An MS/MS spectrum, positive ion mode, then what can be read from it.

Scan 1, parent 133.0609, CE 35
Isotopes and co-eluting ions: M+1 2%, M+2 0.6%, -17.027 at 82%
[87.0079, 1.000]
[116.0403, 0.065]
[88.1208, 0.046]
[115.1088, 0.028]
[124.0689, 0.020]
The ion is C4H9N2O3+. Elutes at 347 s.

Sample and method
Listed for the study as a whole: Jatropha curcas, blank sample
Instrument: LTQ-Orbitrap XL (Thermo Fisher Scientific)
Sample metadata: organism: Jatropha curcas; tissue: fruit; dev stage: stage 2; isolate: KDRI2022_SE15_JC0002
Title: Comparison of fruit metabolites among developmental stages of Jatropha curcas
